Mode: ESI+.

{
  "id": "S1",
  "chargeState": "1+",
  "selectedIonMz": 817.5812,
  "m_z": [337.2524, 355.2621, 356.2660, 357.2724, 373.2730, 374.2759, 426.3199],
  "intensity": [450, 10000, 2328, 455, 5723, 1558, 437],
  "annotation": ["C24H33O+", "C24H35O2+", "", "", "C24H37O3+", "", ""]
}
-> The ion is C48H81O10+. Likely class: Steroids and steroid derivatives. Elutes at 0.4 min.
Candidates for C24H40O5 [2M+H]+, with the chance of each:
- 0.30 cholic acid, CC(CCC(=O)O)C1CCC2C3C(O)CC4CC(O)CCC4(C)C3CC(O)C12C
- 0.70 not listed

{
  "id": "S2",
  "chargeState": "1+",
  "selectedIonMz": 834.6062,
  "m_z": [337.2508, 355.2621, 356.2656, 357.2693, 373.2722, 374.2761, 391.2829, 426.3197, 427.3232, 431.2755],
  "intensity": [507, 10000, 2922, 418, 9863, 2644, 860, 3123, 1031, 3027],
  "annotation": ["C24H33O+", "C24H35O2+", "", "", "C24H37O3+", "", "C24H39O4+", "C24H44NO5+", "", ""]
}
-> The ion is C48H84NO10+. Likely class: Steroids and steroid derivatives. Elutes at 0.4 min.

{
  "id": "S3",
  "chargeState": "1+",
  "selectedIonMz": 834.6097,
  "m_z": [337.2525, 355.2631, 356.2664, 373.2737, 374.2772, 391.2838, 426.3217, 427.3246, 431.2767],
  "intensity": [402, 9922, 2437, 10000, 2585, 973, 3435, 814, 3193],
  "annotation": ["C24H33O+", "C24H35O2+", "", "C24H37O3+", "", "C24H39O4+", "C24H44NO5+", "", "C26H39O5+"]
}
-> The ion is C48H84NO10+. Likely class: Steroids and steroid derivatives. Elutes at 0.9 min.

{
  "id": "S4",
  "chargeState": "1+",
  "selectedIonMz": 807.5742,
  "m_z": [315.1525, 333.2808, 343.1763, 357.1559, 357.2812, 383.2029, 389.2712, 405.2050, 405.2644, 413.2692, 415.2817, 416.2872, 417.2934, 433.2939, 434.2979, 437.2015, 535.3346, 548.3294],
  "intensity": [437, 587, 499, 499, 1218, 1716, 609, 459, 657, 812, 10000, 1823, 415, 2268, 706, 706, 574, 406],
  "annotation": ["", "", "", "", "", "C18H32NaO7+", "", "C26H29O4+", "C24H37O5+", "C26H37O4+", "", "", "", "C26H41O5+", "", "", "", ""]
}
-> The ion is C48H80NaO8+. Elutes at 1.3 min.

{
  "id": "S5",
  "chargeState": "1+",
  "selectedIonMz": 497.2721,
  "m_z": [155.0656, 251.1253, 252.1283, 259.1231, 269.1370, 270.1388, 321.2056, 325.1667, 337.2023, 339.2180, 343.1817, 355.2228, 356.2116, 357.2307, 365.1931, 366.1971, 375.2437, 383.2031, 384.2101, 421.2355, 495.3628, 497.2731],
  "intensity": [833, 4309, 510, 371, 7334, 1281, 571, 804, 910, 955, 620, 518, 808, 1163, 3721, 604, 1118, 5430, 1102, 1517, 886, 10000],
  "annotation": ["", "C12H20NaO4+", "", "", "C14H21O5+", "", "C19H29O4+", "", "", "", "", "", "", "", "C18H30NaO6+", "", "", "C18H32NaO7+", "", "", "", "precursor"]
}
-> Ion C24H42NaO9+, likely [M+Na]+ of C24H42O9; structure open. Elutes at 2.6 min.

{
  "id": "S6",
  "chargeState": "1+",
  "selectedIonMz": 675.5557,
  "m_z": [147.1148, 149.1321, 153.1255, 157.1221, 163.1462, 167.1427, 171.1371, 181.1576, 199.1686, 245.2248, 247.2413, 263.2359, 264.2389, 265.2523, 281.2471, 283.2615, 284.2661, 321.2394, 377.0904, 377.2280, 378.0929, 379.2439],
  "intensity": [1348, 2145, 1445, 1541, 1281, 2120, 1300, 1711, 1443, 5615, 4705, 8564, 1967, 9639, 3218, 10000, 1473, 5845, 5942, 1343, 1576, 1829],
  "annotation": ["", "", "", "C9H17O2+", "", "C11H19O+", "C10H19O2+", "C12H21O+", "C12H23O2+", "C18H29+", "C18H31+", "C18H31O+", "", "C18H33O+", "C18H33O2+", "C18H35O2+", "", "", "", "", "", ""]
}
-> The ion is C42H75O6+. Elutes at 2.6 min.

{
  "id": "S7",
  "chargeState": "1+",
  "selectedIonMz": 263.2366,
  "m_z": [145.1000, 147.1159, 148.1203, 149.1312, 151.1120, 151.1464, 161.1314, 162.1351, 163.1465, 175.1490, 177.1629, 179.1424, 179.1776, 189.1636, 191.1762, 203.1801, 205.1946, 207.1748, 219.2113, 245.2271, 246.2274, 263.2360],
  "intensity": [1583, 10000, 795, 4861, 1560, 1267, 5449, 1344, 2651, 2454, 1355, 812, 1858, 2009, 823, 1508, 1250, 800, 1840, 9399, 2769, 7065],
  "annotation": ["", "", "", "", "", "", "", "", "", "", "", "C12H19O+ loss of C6H12", "", "C14H21+ loss of C4H10O", "", "", "C15H25+ loss of C3H6O", "C14H23O+ loss of C4H8", "C16H27+ loss of C2H4O", "C18H29+ loss of H2O", "", "precursor"]
}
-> The ion is C18H31O+. Elutes at 2.8 min.

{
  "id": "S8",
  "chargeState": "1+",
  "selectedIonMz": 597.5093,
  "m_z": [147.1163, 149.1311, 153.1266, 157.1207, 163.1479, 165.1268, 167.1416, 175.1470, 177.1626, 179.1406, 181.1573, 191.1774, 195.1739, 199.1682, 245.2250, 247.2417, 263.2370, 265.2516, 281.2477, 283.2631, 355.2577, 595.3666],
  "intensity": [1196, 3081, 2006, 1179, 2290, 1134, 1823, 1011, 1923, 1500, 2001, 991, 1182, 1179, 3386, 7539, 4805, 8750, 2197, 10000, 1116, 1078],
  "annotation": ["", "", "", "", "", "C11H17O+", "", "", "", "", "", "", "C13H23O+", "C12H23O2+", "C18H29+", "C18H31+", "C18H31O+", "C18H33O+", "C18H33O2+", "C18H35O2+", "", ""]
}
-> The ion is C36H69O6+. Elutes at 2.9 min.

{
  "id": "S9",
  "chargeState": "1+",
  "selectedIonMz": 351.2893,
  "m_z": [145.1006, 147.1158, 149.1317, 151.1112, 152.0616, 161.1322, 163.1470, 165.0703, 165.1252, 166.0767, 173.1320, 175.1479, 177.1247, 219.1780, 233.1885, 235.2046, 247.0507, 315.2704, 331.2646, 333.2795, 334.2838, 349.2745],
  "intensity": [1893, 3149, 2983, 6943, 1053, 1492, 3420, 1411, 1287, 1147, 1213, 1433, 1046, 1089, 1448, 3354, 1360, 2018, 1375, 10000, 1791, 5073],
  "annotation": ["", "", "", "", "", "", "", "", "", "", "C13H17+", "", "", "", "C16H25O+", "C16H27O+", "", "", "", "", "", ""]
}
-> The ion is C22H39O3+. Elutes at 2.9 min.

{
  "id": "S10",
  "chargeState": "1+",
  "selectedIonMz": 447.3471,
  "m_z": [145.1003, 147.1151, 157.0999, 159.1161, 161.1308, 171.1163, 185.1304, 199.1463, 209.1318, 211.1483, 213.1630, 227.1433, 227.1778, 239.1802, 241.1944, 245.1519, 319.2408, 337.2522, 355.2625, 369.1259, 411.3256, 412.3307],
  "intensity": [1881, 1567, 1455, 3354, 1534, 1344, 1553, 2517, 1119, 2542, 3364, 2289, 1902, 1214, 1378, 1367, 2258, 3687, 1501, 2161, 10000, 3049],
  "annotation": ["", "", "", "C12H15+", "", "C13H15+", "", "", "C16H17+", "C16H19+", "C16H21+", "C16H19O+", "", "", "C18H25+", "", "", "", "", "", "C28H43O2+ loss of 2 H2O", ""]
}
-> The ion is C28H47O4+. This ion alone may not settle the call. Elutes at 3.1 min.

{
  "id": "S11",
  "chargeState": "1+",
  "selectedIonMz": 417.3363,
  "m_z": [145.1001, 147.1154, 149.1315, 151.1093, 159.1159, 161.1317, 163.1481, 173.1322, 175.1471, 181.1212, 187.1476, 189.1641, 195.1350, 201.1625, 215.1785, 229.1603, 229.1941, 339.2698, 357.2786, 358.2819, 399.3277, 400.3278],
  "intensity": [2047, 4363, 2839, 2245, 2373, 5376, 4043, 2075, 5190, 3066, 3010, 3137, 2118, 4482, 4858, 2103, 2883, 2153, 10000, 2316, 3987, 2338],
  "annotation": ["", "", "", "", "C12H15+", "", "", "C13H17+", "", "C11H17O2+", "C14H19+", "C14H21+", "", "C15H21+", "C16H23+", "", "C17H25+", "", "C24H37O2+ loss of C3H8O", "", "", ""]
}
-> The ion is C27H45O3+. Likely class: Steroids and steroid derivatives. Elutes at 3.5 min.
Candidates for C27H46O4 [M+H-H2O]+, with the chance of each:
- 0.12 CC(C)OC(=O)CCC(C)C1CCC2C3CC(O)C4CC(O)CCC4(C)C3CCC12C (in silico)
- 0.12 CC(C)OC(=O)CCC(C)C1CCC2C3C(O)CC4CC(O)CCC4(C)C3CCC12C
- 0.06 CC(C)OC1CC2CC(O)CCC2(C)C2CCC3(C)C(C(C)CCC(=O)O)CCC3C12
- 0.70 not listed

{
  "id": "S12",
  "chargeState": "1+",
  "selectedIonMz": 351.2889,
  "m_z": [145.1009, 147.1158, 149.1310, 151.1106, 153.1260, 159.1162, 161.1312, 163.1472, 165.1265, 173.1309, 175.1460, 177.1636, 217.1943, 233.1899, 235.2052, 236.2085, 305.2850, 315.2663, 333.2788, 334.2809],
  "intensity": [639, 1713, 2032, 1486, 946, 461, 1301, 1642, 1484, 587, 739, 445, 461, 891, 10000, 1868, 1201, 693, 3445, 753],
  "annotation": ["", "", "", "", "", "C12H15+", "", "", "C11H17O+", "", "", "", "C16H25+", "C16H25O+", "C16H27O+", "", "", "C22H35O+ loss of 2 H2O", "", ""]
}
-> Ion C22H39O3+, likely [M+H]+ of C22H38O3; structure open. Elutes at 3.8 min.

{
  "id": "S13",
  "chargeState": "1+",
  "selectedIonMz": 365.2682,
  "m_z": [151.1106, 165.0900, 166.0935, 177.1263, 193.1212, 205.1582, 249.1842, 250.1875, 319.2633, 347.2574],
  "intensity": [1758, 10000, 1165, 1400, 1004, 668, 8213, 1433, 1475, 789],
  "annotation": ["", "C10H13O2+", "", "C12H17O+", "C12H17O2+", "C14H21O+", "C16H25O2+", "", "C21H35O2+ loss of CH2O2", "C22H35O3+ loss of H2O"]
}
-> The ion is C22H37O4+. Elutes at 3.9 min.

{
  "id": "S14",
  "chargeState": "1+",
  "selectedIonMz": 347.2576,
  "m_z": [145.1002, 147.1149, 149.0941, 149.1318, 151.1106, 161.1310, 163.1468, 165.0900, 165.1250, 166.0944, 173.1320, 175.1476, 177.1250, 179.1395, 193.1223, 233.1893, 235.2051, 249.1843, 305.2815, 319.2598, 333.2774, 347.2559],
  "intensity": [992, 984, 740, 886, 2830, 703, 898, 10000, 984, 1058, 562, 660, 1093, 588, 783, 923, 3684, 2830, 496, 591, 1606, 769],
  "annotation": ["", "", "", "", "", "", "", "C10H13O2+", "", "", "C13H17+", "", "", "", "C12H17O2+", "C16H25O+", "C16H27O+", "C16H25O2+ loss of C6H10O", "", "", "", "precursor"]
}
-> The ion is C22H35O3+. This ion alone may not settle the call. Elutes at 3.9 min.

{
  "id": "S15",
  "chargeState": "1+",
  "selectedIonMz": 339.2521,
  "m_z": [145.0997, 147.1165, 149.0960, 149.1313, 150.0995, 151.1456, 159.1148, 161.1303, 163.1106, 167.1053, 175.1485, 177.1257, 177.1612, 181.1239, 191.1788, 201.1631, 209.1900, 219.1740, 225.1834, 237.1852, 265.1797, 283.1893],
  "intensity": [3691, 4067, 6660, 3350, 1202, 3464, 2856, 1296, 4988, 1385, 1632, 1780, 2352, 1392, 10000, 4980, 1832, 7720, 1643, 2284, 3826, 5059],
  "annotation": ["", "", "C10H13O+", "", "", "", "", "", "C11H15O+", "", "", "", "", "", "C14H23+", "", "C14H25O+", "C15H23O+", "C14H25O2+", "C15H25O2+", "C16H25O3+ loss of C4H10O", "C16H27O4+ loss of C4H8"]
}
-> The ion is C20H35O4+. Elutes at 3.9 min.

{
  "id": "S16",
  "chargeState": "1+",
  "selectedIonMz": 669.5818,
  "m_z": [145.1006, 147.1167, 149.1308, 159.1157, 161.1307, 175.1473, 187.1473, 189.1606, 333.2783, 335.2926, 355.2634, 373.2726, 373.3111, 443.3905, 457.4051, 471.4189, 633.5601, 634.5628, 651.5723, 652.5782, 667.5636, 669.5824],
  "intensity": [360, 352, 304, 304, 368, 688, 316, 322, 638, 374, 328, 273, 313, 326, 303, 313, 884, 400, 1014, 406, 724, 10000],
  "annotation": ["", "", "", "C12H15+", "", "", "C14H19+", "", "", "C22H39O2+", "C24H35O2+", "C24H37O3+", "C25H41O2+", "", "C31H53O2+", "C32H55O2+", "C44H73O2+ loss of 2 H2O", "", "C44H75O3+ loss of H2O", "", "", "precursor"]
}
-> Tentative composition C44H77O4+. Elutes at 3.9 min.

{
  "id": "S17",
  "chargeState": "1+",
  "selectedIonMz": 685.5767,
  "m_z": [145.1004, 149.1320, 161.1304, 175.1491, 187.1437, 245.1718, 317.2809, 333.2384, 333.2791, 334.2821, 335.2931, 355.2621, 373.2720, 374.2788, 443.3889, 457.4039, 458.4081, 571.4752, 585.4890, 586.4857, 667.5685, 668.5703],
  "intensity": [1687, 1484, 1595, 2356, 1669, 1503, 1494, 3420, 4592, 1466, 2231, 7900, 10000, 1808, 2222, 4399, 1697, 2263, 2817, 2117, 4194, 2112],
  "annotation": ["", "", "", "", "", "", "", "", "", "", "C22H39O2+", "C24H35O2+", "C24H37O3+", "", "C30H51O2+", "C31H53O2+", "", "", "C38H65O4+", "", "", "C44H76O4+•"]
}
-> The ion is C44H77O5+. Elutes at 4.1 min.

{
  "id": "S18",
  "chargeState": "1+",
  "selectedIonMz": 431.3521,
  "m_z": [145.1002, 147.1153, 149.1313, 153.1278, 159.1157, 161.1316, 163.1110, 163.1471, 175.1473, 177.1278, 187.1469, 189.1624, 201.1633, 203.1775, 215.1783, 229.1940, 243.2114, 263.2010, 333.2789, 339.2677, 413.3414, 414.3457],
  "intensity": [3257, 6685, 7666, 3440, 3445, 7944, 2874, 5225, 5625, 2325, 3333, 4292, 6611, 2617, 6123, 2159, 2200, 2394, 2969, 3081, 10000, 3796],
  "annotation": ["", "", "", "", "C12H15+", "", "C11H15O+", "", "", "C12H17O+", "C14H19+", "", "C15H21+", "", "C16H23+", "C17H25+", "C18H27+", "C17H27O2+", "", "", "C28H45O2+ loss of H2O", ""]
}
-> The ion is C28H47O3+. Likely class: Steroids and steroid derivatives. Elutes at 4.2 min.
Candidates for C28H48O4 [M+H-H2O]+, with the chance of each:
- 0.07 CCCCOC(=O)CCC(C)C1CCC2C3C(O)CC4CC(O)CCC4(C)C3CCC12C
- 0.04 CC(C)COC(=O)CCC(C)C1CCC2C3C(O)CC4CC(O)CCC4(C)C3CCC12C
- 0.03 CCCCOC(=O)CCC(C)C1CCC2C3CC(O)C4CC(O)CCC4(C)C3CCC12C (in silico)
- 0.86 not listed

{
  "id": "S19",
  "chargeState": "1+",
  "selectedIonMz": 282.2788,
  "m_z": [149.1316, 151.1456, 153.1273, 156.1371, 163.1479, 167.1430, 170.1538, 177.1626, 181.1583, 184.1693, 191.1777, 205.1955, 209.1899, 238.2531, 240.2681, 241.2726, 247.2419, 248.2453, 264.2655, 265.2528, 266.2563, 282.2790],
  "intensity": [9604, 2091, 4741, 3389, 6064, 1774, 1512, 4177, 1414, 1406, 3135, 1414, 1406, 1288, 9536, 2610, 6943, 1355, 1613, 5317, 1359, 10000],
  "annotation": ["", "", "", "C9H18NO+", "", "C11H19O+", "C10H20NO+", "", "C12H21O+", "C11H22NO+ loss of C7H14", "", "C15H25+ loss of C3H11NO", "C14H25O+ loss of C4H11N", "C16H32N+ loss of C2H4O", "C16H34N+ loss of C2H2O", "", "C18H31+ loss of H2O + NH3", "", "", "C18H33O+ loss of NH3", "", "precursor"]
}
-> Ion C18H36NO+, likely [M+H]+ of C18H35NO; structure open. Elutes at 4.3 min.

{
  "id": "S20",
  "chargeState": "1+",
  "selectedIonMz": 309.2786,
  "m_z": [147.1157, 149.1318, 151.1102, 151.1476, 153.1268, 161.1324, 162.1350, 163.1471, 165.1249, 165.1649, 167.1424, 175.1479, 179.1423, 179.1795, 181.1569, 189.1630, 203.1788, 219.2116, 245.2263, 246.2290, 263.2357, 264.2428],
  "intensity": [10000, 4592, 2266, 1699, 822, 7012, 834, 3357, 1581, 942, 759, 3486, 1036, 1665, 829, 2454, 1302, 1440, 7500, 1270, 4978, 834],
  "annotation": ["", "", "", "C11H19+", "", "", "", "", "", "", "C11H19O+", "", "C12H19O+", "C13H23+", "", "", "", "", "C18H29+ loss of C2H8O2", "", "C18H31O+ loss of C2H6O", ""]
}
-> The ion is C20H37O2+. This ion alone may not settle the call. Elutes at 4.3 min.

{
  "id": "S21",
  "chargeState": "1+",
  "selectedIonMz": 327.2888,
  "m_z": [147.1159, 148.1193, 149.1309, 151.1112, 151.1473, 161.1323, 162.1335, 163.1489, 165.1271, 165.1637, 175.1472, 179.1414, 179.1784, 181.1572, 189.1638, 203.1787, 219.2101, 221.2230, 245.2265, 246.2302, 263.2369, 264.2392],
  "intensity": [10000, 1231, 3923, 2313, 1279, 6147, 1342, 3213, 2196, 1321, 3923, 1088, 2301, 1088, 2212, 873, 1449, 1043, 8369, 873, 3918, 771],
  "annotation": ["", "", "", "", "C11H19+", "", "", "", "C11H17O+", "C12H21+", "", "", "C13H23+", "", "", "", "", "", "C18H29+ loss of C2H10O3", "", "C18H31O+ loss of C2H8O2", ""]
}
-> Level 3: related to *OC(CCC)CC(=O)O with * = one 14:1 acyl chain, with +H2 -O (-13.9793 Da). That gives C20H38O3 ([M+H]+). Probably a carbonyl reduced to CH2; the site is not known. Elutes at 4.3 min.

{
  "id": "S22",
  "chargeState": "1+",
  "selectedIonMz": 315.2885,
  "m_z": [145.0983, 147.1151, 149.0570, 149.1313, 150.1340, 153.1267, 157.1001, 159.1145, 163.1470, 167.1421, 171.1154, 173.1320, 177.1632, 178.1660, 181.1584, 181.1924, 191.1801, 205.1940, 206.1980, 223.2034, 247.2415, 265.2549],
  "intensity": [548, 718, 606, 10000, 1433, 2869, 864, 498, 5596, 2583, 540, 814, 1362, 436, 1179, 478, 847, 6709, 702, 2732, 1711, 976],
  "annotation": ["", "", "", "", "", "", "", "", "", "C11H19O+", "", "", "", "", "", "", "", "", "", "", "C18H31+ loss of CH8O3", ""]
}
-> The ion is C19H39O3+. This ion alone may not settle the call. Elutes at 4.4 min.

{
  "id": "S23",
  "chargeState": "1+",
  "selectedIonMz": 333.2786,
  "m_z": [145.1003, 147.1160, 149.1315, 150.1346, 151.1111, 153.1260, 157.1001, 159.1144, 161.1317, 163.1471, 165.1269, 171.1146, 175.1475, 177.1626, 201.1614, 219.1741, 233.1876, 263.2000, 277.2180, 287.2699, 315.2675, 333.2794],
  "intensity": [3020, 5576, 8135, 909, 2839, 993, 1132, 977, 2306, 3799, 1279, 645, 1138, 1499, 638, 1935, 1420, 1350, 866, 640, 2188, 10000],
  "annotation": ["", "", "", "", "", "", "C12H13+", "", "", "", "C11H17O+", "", "", "", "", "C15H23O+", "", "C17H27O2+ loss of C5H10", "", "", "C22H35O+ loss of H2O", ""]
}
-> The ion is C22H37O2+. Elutes at 4.5 min.

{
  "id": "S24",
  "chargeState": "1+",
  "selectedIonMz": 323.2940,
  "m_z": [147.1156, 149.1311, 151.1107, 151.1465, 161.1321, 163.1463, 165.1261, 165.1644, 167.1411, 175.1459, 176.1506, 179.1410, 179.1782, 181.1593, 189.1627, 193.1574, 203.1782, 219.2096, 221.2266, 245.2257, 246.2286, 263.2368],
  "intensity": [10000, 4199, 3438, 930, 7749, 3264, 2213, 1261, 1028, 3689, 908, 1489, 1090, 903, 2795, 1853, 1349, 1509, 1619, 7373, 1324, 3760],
  "annotation": ["", "", "", "", "", "", "C11H17O+", "C12H21+", "", "", "", "", "C13H23+", "C12H21O+", "", "C13H21O+", "", "C16H27+", "C16H29+", "C18H29+ loss of C3H10O2", "", "C18H31O+ loss of C3H8O"]
}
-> The ion is C21H39O2+. This ion alone may not settle the call. Elutes at 4.6 min.

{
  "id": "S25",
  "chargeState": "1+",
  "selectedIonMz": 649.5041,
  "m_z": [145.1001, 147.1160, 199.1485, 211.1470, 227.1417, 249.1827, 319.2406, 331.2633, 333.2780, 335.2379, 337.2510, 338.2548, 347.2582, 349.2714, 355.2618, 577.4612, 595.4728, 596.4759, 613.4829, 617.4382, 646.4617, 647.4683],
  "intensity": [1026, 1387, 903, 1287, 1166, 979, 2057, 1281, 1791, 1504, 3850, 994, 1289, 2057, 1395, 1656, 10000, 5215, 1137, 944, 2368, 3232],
  "annotation": ["", "", "C15H19+", "C16H19+", "C16H19O+", "", "C24H31+", "C22H35O2+", "", "C24H31O+", "C24H33O+", "", "C22H35O3+", "C22H37O3+", "C24H35O2+", "C39H61O3+ loss of H8O4", "C39H63O4+ loss of 3 H2O", "", "C39H65O5+ loss of 2 H2O", "", "", ""]
}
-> Ion C39H69O7+, likely [M+H]+ of C39H68O7; structure open. Elutes at 4.7 min.
Candidates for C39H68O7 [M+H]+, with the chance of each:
- 0.11 CC(CCC(=O)OCCCCCCCCCCCCCCC(=O)O)C1CCC2C3C(O)CC4CC(O)CCC4(C)C3CC(O)C12C (in silico)
- 0.05 CC(CCC(=O)O)C1CCC2C3C(O)CC4CC(O)CC(CCCCCCCCCCCCCCC(=O)O)C4(C)C3CC(O)C12C (in silico)
- 0.84 not listed

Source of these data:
Acquired on: maXis
Material: synthetic acyl ester mixture with fatty acid C22:2
Run type: standard
Method: LC-MS/MS, maXis Q-ToF, positive mode
Project: Synthetic mixtures of acyl esters
Keywords: acyl esters, lipid
